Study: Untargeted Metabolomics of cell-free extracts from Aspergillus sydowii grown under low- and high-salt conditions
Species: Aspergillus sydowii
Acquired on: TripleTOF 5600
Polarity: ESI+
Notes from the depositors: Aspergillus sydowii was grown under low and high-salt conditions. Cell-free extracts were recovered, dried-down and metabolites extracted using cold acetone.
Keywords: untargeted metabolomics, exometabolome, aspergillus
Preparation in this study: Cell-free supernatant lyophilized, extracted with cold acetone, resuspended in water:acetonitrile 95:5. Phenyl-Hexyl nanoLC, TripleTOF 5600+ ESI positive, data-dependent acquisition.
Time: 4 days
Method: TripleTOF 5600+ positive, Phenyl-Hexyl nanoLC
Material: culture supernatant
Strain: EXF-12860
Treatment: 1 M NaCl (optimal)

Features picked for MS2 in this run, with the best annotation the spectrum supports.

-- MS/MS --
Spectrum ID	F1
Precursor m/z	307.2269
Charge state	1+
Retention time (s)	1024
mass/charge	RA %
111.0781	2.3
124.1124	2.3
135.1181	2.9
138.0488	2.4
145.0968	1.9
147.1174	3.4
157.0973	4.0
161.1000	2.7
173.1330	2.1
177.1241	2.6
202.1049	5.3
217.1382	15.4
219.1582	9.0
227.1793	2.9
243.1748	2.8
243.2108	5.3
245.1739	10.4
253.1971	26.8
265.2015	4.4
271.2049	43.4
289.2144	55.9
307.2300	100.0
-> Ion C19H31O3+, likely [M+H]+ of C19H30O3; structure open.
Assigned peaks: m/z 135.1181 C10H15+ | m/z 147.1174 C11H15+ | m/z 227.1793 C17H23+ loss of C2H8O3 | m/z 243.1748 C17H23O+ loss of C2H8O2 | m/z 243.2108 C18H27+ loss of CH2O2 + H2O | m/z 253.1971 C19H25+ loss of 3 H2O | m/z 271.2049 C19H27O+ loss of 2 H2O | m/z 289.2144 C19H29O2+ loss of H2O | m/z 307.2300 C19H31O3+ precursor

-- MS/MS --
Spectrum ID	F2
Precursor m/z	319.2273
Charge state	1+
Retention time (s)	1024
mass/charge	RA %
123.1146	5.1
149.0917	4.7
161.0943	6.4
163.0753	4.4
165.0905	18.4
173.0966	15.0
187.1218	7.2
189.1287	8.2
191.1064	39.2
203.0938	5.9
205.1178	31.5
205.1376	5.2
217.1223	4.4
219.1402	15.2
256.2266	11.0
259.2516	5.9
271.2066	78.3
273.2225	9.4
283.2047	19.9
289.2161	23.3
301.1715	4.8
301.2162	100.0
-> Composition C20H31O3+; not identified further.
Assigned peaks: m/z 163.0753 C10H11O2+ | m/z 165.0905 C10H13O2+ | m/z 173.0966 C12H13O+ | m/z 189.1287 C13H17O+ | m/z 191.1064 C12H15O2+ | m/z 217.1223 C14H17O2+ | m/z 219.1402 C14H19O2+ | m/z 271.2066 C19H27O+ loss of CH4O2 | m/z 273.2225 C19H29O+ loss of CH2O2 | m/z 283.2047 C20H27O+ loss of 2 H2O | m/z 289.2161 C19H29O2+ loss of CH2O | m/z 301.2162 C20H29O2+ loss of H2O

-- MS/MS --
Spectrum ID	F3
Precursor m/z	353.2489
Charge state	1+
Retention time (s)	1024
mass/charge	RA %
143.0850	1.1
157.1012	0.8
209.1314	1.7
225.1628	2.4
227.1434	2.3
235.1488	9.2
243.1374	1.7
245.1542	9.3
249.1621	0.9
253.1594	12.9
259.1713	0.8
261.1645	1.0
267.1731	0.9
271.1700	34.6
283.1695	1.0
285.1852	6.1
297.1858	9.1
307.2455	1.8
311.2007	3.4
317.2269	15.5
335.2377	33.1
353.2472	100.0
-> Composition C24H33O2+; not identified further. May be an in-source fragment.
Assigned peaks: m/z 209.1314 C16H17+ | m/z 225.1628 C17H21+ | m/z 227.1434 C16H19O+ | m/z 235.1488 C18H19+ | m/z 243.1374 C16H19O2+ | m/z 245.1542 C16H21O2+ | m/z 253.1594 C18H21O+ | m/z 271.1700 C18H23O2+ loss of C6H10 | m/z 285.1852 C19H25O2+ loss of C5H8 | m/z 297.1858 C20H25O2+ loss of C4H8 | m/z 307.2455 C23H31+ loss of CH2O2 | m/z 311.2007 C21H27O2+ loss of C3H6 | m/z 317.2269 C24H29+ loss of 2 H2O | m/z 335.2377 C24H31O+ loss of H2O | m/z 353.2472 C24H33O2+ precursor

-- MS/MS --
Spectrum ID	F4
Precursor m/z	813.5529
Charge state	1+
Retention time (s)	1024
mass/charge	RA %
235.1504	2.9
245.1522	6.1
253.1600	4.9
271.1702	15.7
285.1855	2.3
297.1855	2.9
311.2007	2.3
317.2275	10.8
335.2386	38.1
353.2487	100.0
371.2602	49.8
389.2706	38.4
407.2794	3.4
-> Composition C48H77O10+; not identified further.
Assigned peaks: m/z 245.1522 C16H21O2+ | m/z 253.1600 C18H21O+ | m/z 271.1702 C18H23O2+ | m/z 317.2275 C24H29+ | m/z 335.2386 C24H31O+ | m/z 353.2487 C24H33O2+ | m/z 371.2602 C24H35O3+ | m/z 389.2706 C24H37O4+

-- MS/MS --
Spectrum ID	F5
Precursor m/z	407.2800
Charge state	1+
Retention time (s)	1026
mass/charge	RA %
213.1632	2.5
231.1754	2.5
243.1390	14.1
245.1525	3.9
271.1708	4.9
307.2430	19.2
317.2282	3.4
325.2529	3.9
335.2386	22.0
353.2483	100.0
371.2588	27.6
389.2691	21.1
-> Level 3: C24H38O5 | [M+H]+ | 3-alpha-7-beta-12-keto or isomer | CC(CCC(=O)O)C1CCC2C3C(O)CC4CC(O)CCC4(C)C3CC(=O)C12C Alternative with the same formula: 7-Ketodeoxycholic acid (CC(CCC(=O)O)C1CCC2C3C(=O)CC4CC(O)CCC4(C)C3CC(O)C12C).
Assigned peaks: m/z 213.1632 C16H21+ | m/z 231.1754 C16H23O+ | m/z 245.1525 C16H21O2+ | m/z 307.2430 C23H31+ | m/z 317.2282 C24H29+ loss of H10O5 | m/z 325.2529 C23H33O+ loss of CH6O4 | m/z 335.2386 C24H31O+ loss of H8O4 | m/z 353.2483 C24H33O2+ loss of 3 H2O | m/z 371.2588 C24H35O3+ loss of 2 H2O | m/z 389.2691 C24H37O4+ loss of H2O

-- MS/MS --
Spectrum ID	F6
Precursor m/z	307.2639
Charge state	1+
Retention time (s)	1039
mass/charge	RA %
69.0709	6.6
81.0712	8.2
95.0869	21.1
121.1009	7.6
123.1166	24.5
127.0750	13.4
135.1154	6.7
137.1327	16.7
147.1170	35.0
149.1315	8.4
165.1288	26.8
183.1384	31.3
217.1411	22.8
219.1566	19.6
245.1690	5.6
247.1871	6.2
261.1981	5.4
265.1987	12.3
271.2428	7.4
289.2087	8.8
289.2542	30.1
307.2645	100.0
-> Composition C20H35O2+; not identified further.
Assigned peaks: m/z 69.0709 C5H9+ | m/z 81.0712 C6H9+ | m/z 95.0869 C7H11+ | m/z 121.1009 C9H13+ | m/z 123.1166 C9H15+ | m/z 127.0750 C7H11O2+ | m/z 135.1154 C10H15+ | m/z 137.1327 C10H17+ | m/z 147.1170 C11H15+ | m/z 149.1315 C11H17+ | m/z 165.1288 C11H17O+ | m/z 183.1384 C11H19O2+ | m/z 271.2428 C20H31+ loss of 2 H2O | m/z 289.2542 C20H33O+ loss of H2O | m/z 307.2645 C20H35O2+ precursor

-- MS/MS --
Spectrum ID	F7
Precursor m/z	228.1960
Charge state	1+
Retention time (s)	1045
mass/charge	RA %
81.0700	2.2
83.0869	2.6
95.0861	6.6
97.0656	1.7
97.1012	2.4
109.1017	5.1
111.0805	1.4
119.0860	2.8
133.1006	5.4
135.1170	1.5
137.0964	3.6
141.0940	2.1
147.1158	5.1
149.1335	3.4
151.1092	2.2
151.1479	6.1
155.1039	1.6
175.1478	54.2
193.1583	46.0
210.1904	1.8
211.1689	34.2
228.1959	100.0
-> Composition C13H26NO2+; not identified further.
Assigned peaks: m/z 81.0700 C6H9+ | m/z 83.0869 C6H11+ | m/z 95.0861 C7H11+ | m/z 97.1012 C7H13+ | m/z 109.1017 C8H13+ | m/z 119.0860 C9H11+ | m/z 133.1006 C10H13+ loss of C3H13NO2 | m/z 147.1158 C11H15+ loss of C2H11NO2 | m/z 149.1335 C11H17+ loss of C2H9NO2 | m/z 151.1479 C11H19+ loss of C2H7NO2 | m/z 175.1478 C13H19+ loss of 2 H2O + NH3 | m/z 193.1583 C13H21O+ loss of H2O + NH3 | m/z 211.1689 C13H23O2+ loss of NH3 | m/z 228.1959 C13H26NO2+ precursor

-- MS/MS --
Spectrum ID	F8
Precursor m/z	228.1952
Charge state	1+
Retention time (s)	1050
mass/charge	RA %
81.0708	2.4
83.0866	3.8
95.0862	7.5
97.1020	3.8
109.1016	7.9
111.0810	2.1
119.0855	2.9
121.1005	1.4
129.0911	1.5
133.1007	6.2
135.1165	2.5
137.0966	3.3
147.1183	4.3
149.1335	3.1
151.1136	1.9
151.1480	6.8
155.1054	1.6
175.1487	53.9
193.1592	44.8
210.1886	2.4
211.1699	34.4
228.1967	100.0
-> Composition C13H26NO2+; not identified further. Likely class: Fatty Acyls.
Assigned peaks: m/z 81.0708 C6H9+ | m/z 83.0866 C6H11+ | m/z 95.0862 C7H11+ | m/z 97.1020 C7H13+ | m/z 109.1016 C8H13+ | m/z 119.0855 C9H11+ | m/z 133.1007 C10H13+ loss of C3H13NO2 | m/z 135.1165 C10H15+ loss of C3H11NO2 | m/z 147.1183 C11H15+ loss of C2H11NO2 | m/z 149.1335 C11H17+ loss of C2H9NO2 | m/z 151.1480 C11H19+ loss of C2H7NO2 | m/z 175.1487 C13H19+ loss of 2 H2O + NH3 | m/z 193.1592 C13H21O+ loss of H2O + NH3 | m/z 211.1699 C13H23O2+ loss of NH3 | m/z 228.1967 C13H26NO2+ precursor

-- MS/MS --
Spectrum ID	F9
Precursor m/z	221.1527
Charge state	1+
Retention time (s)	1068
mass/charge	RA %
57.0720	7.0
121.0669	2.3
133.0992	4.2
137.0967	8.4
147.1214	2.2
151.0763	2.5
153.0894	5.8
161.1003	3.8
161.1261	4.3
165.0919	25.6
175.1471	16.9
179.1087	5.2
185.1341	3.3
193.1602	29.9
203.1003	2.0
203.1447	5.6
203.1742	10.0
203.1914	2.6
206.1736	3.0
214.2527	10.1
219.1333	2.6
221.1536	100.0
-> Ion C14H21O2+, likely [M+H]+ of C14H20O2; structure open.
Structure candidates for C14H20O2 [M+H]+, most likely first: 2,6-Di-tert-butyl-1,4-benzoquinone, CC(C)(C)C1=CC(=O)C=C(C(C)(C)C)C1=O: 0.14 | 3,5-Di-tert-butyl-o-benzoquinone, CC(C)(C)C1=CC(=O)C(=O)C(C(C)(C)C)=C1: 0.11 | CC(C)(C)C1=CC(=O)C(C(C)(C)C)=CC1=O: 0.05 | other: 0.70
Assigned peaks: m/z 137.0967 C9H13O+ loss of C5H8O | m/z 151.0763 C9H11O2+ loss of C5H10 | m/z 165.0919 C10H13O2+ loss of C4H8 | m/z 175.1471 C13H19+ loss of CH2O2 | m/z 179.1087 C11H15O2+ loss of C3H6 | m/z 185.1341 C14H17+ loss of 2 H2O | m/z 193.1602 C13H21O+ loss of CO | m/z 203.1447 C14H19O+ loss of H2O | m/z 221.1536 C14H21O2+ precursor

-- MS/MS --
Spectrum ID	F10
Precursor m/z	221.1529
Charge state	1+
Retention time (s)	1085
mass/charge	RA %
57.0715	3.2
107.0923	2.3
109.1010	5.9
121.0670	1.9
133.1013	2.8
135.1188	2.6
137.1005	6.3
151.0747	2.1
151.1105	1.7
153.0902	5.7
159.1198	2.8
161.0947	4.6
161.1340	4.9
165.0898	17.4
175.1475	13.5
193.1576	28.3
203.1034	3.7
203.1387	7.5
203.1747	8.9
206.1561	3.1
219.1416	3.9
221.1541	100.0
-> Ion C14H21O2+, likely [M+H]+ of C14H20O2; structure open.
Structure candidates for C14H20O2 [M+H]+, most likely first: 2,6-Di-tert-butyl-1,4-benzoquinone, CC(C)(C)C1=CC(=O)C=C(C(C)(C)C)C1=O: 0.15 | 3,5-Di-tert-butyl-o-benzoquinone, CC(C)(C)C1=CC(=O)C(=O)C(C(C)(C)C)=C1: 0.11 | CC(C)(C)C1=CC(=O)C(C(C)(C)C)=CC1=O: 0.05 | other: 0.69
Assigned peaks: m/z 57.0715 C4H9+ | m/z 109.1010 C8H13+ | m/z 133.1013 C10H13+ loss of C4H8O2 | m/z 151.0747 C9H11O2+ loss of C5H10 | m/z 151.1105 C10H15O+ loss of C4H6O | m/z 153.0902 C9H13O2+ loss of C5H8 | m/z 161.0947 C11H13O+ loss of C3H8O | m/z 161.1340 C12H17+ loss of C2H4O2 | m/z 165.0898 C10H13O2+ loss of C4H8 | m/z 175.1475 C13H19+ loss of CH2O2 | m/z 193.1576 C13H21O+ loss of CO | m/z 221.1541 C14H21O2+ precursor

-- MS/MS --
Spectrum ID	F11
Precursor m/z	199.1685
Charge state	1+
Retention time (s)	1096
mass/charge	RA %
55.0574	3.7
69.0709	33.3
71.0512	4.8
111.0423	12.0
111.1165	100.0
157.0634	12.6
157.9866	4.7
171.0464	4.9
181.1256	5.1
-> Composition C12H23O2+; not identified further.
Assigned peaks: m/z 69.0709 C5H9+ | m/z 111.1165 C8H15+ loss of C4H8O2

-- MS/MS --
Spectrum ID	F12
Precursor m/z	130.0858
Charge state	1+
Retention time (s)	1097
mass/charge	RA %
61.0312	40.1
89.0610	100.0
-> Composition C6H12NO2+; not identified further.
Assigned peaks: m/z 89.0610 C4H9O2+ loss of C2H3N

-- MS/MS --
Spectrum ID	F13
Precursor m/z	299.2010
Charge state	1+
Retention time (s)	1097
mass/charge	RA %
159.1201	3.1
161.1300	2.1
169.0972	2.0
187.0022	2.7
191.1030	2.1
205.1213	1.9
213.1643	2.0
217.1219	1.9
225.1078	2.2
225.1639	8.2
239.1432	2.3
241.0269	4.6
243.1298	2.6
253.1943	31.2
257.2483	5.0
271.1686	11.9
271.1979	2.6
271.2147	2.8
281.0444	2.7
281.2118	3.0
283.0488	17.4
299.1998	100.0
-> Composition C20H27O2+; not identified further.
Assigned peaks: m/z 205.1213 C13H17O2+ loss of C7H10 | m/z 213.1643 C16H21+ loss of C4H6O2 | m/z 217.1219 C14H17O2+ loss of C6H10 | m/z 225.1639 C17H21+ loss of C3H6O2 | m/z 239.1432 C17H19O+ loss of C3H8O | m/z 253.1943 C19H25+ loss of CH2O2 | m/z 271.1686 C18H23O2+ loss of C2H4 | m/z 299.1998 C20H27O2+ precursor

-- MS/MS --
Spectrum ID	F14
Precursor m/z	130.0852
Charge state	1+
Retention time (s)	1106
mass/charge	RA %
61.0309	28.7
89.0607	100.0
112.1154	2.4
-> Composition C6H12NO2+; not identified further.
Assigned peaks: m/z 89.0607 C4H9O2+ loss of C2H3N

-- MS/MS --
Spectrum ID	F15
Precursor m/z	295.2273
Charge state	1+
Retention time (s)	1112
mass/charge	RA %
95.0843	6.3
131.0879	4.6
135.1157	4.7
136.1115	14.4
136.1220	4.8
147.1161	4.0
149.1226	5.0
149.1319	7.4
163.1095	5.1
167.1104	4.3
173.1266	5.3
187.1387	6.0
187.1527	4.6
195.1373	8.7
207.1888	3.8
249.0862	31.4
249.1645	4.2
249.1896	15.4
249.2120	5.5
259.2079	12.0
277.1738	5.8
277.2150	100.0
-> Ion C18H31O3+, likely [M+H]+ of C18H30O3; structure open.
Assigned peaks: m/z 95.0843 C7H11+ | m/z 135.1157 C10H15+ | m/z 147.1161 C11H15+ | m/z 149.1319 C11H17+ | m/z 195.1373 C12H19O2+ | m/z 259.2079 C18H27O+ loss of 2 H2O | m/z 277.2150 C18H29O2+ loss of H2O

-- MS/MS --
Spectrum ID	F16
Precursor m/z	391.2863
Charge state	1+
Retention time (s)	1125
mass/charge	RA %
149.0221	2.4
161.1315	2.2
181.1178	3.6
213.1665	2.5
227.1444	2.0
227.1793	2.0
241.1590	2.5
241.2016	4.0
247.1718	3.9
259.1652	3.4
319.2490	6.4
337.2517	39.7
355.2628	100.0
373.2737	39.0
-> Composition C24H39O4+; not identified further.
Assigned peaks: m/z 337.2517 C24H33O+ loss of 3 H2O | m/z 355.2628 C24H35O2+ loss of 2 H2O | m/z 373.2737 C24H37O3+ loss of H2O

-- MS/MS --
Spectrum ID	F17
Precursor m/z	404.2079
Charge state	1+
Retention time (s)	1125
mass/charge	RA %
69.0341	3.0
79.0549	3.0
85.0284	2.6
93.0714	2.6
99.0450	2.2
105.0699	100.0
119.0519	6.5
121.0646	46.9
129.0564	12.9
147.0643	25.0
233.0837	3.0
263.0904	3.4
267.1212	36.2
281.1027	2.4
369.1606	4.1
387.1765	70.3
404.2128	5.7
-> Ion C22H30NO6+, likely [M+NH4]+ of C22H26O6; structure open.
Structure candidates for C22H26O6 [M+NH4]+, most likely first: Cc1ccc(C2OC3COC(c4ccc(C)cc4)OC3C(C(O)CO)O2)cc1: 0.47 | Cc1cccc(C2OC3COC(c4cccc(C)c4)OC3C(C(O)CO)O2)c1: 0.06 | Cc1ccccc1C1OC2COC(c3ccccc3C)OC2C(C(O)CO)O1: 0.05 | Cc1ccc(C2OCC(C3OC(c4ccc(C)cc4)OC3C(O)CO)O2)cc1: 0.04 | other: 0.38
Assigned peaks: m/z 105.0699 C8H9+ | m/z 121.0646 C8H9O+ | m/z 129.0564 C6H9O3+ | m/z 147.0643 C6H11O4+ | m/z 267.1212 C14H19O5+

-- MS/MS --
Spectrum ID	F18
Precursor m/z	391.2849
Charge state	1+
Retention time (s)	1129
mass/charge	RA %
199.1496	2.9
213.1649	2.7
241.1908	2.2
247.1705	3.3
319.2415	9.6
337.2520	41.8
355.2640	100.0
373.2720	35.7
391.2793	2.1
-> Composition C24H39O4+; not identified further.
Assigned peaks: m/z 319.2415 C24H31+ loss of H8O4 | m/z 337.2520 C24H33O+ loss of 3 H2O | m/z 355.2640 C24H35O2+ loss of 2 H2O | m/z 373.2720 C24H37O3+ loss of H2O

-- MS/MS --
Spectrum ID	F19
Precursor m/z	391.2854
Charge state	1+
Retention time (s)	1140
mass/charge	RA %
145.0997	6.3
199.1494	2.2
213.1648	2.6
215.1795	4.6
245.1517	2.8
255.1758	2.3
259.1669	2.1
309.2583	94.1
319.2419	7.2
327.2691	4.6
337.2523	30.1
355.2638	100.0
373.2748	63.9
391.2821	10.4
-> [M+H]+ of 12-Ketolithocholic acid (C24H38O4); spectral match. CC(CCC(=O)O)C1CCC2C3CCC4CC(O)CCC4(C)C3CC(=O)C12C Regioisomers cannot be ruled out by MS2.
Assigned peaks: m/z 199.1494 C15H19+ | m/z 213.1648 C16H21+ | m/z 215.1795 C16H23+ | m/z 245.1517 C16H21O2+ | m/z 259.1669 C17H23O2+ | m/z 309.2583 C23H33+ loss of CH6O4 | m/z 319.2419 C24H31+ loss of H8O4 | m/z 327.2691 C23H35O+ loss of CH2O2 + H2O | m/z 337.2523 C24H33O+ loss of 3 H2O | m/z 355.2638 C24H35O2+ loss of 2 H2O | m/z 373.2748 C24H37O3+ loss of H2O | m/z 391.2821 C24H39O4+ precursor

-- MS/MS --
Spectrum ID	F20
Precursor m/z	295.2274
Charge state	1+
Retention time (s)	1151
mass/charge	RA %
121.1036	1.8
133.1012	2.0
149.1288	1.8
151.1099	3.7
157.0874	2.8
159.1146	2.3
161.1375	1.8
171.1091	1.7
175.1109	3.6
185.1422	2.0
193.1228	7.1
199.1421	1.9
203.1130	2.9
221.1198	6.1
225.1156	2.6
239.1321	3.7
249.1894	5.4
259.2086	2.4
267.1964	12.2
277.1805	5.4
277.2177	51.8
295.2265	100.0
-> Composition C18H31O3+; not identified further.
Assigned peaks: m/z 157.0874 C8H13O3+ | m/z 193.1228 C12H17O2+ | m/z 259.2086 C18H27O+ loss of 2 H2O | m/z 267.1964 C16H27O3+ loss of C2H4 | m/z 277.2177 C18H29O2+ loss of H2O | m/z 295.2265 C18H31O3+ precursor

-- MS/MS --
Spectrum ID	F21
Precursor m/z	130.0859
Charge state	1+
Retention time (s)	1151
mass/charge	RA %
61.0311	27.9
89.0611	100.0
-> Composition C6H12NO2+; not identified further.
Assigned peaks: m/z 89.0611 C4H9O2+ loss of C2H3N

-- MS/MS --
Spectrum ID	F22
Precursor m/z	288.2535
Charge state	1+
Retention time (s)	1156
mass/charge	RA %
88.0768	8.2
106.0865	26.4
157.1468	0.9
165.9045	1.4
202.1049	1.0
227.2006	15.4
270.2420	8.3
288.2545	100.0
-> Lauryl diethanolamide, CCCCCCCCCCCC(=O)N(CCO)CCO or a close isomer (C16H33NO3, [M+H]+).
Structure candidates for C16H33NO3 [M+H]+, most likely first: Lauryl diethanolamide, CCCCCCCCCCCC(=O)N(CCO)CCO: 0.16 | other: 0.84
Assigned peaks: m/z 88.0768 C4H10NO+ | m/z 106.0865 C4H12NO2+ | m/z 227.2006 C14H27O2+ loss of C2H7NO | m/z 270.2420 C16H32NO2+ loss of H2O | m/z 288.2545 C16H34NO3+ precursor

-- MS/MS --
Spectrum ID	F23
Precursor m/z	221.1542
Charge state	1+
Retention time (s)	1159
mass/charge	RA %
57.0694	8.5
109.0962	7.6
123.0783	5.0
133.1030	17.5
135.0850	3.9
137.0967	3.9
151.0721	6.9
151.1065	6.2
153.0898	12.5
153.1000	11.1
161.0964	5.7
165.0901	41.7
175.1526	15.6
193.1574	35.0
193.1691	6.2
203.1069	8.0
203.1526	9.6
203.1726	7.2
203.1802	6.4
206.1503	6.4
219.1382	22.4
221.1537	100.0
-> Composition C14H21O2+; not identified further.
Structure candidates for C14H20O2 [M+H]+, most likely first: 2,2,5,7,8-Pentamethyl-6-chromanol, Cc1c(C)c2c(c(C)c1O)CCC(C)(C)O2: 0.11 | 2,5-dimethyl-2,5-bis(prop-2-enyl)cyclohexane-1,4-dione, C=CCC1(C)CC(=O)C(C)(CC=C)CC1=O: 0.11 | CC(C)=CC1OCC2=C1C(=O)CCC2(C)C: 0.10 | 2,6-Di-tert-butyl-1,4-benzoquinone, CC(C)(C)C1=CC(=O)C=C(C(C)(C)C)C1=O: 0.05 | other: 0.63
Assigned peaks: m/z 57.0694 C4H9+ | m/z 133.1030 C10H13+ loss of C4H8O2 | m/z 137.0967 C9H13O+ loss of C5H8O | m/z 153.0898 C9H13O2+ loss of C5H8 | m/z 161.0964 C11H13O+ loss of C3H8O | m/z 165.0901 C10H13O2+ loss of C4H8 | m/z 193.1574 C13H21O+ loss of CO | m/z 221.1537 C14H21O2+ precursor

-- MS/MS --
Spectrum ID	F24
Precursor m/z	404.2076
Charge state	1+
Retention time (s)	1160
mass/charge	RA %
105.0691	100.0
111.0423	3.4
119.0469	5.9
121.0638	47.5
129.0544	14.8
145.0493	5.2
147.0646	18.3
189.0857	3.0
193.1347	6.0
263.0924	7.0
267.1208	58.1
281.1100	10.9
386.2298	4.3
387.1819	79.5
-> Ion C22H30NO6+, likely [M+NH4]+ of C22H26O6; structure open.
Structure candidates for C22H26O6 [M+NH4]+, most likely first: Cc1ccc(C2OC3COC(c4ccc(C)cc4)OC3C(C(O)CO)O2)cc1: 0.29 | Cc1cccc(C2OC3COC(c4cccc(C)c4)OC3C(C(O)CO)O2)c1: 0.06 | Cc1ccccc1C1OC2COC(c3ccccc3C)OC2C(C(O)CO)O1: 0.05 | Cc1ccc(C2OCC(C3OC(c4ccc(C)cc4)OC3C(O)CO)O2)cc1: 0.04 | other: 0.56
Assigned peaks: m/z 105.0691 C8H9+ | m/z 121.0638 C8H9O+ | m/z 129.0544 C6H9O3+ | m/z 145.0493 C6H9O4+ | m/z 147.0646 C6H11O4+ | m/z 263.0924 C14H15O5+ | m/z 267.1208 C14H19O5+ | m/z 387.1819 C22H27O6+ loss of NH3

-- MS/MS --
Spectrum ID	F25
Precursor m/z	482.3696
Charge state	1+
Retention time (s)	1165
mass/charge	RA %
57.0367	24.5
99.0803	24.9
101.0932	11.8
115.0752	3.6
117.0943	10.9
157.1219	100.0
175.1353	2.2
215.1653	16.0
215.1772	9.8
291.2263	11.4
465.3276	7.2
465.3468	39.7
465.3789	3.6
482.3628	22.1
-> Ion C24H52NO8+, likely [M+NH4]+ of C24H48O8; structure open.
Structure candidates for C24H48O8 [M+NH4]+, most likely first: C=CCOCC(C)OCC(C)OCC(C)OCC(C)OCC(C)OCC(C)OCC(C)O (in silico): 0.17 | C=CCOC(C)COC(C)COC(C)COC(C)COC(C)COC(C)COC(C)CO (in silico): 0.03 | other: 0.80
Assigned peaks: m/z 99.0803 C6H11O+ | m/z 157.1219 C9H17O2+ | m/z 215.1653 C12H23O3+ | m/z 465.3468 C24H49O8+ loss of NH3
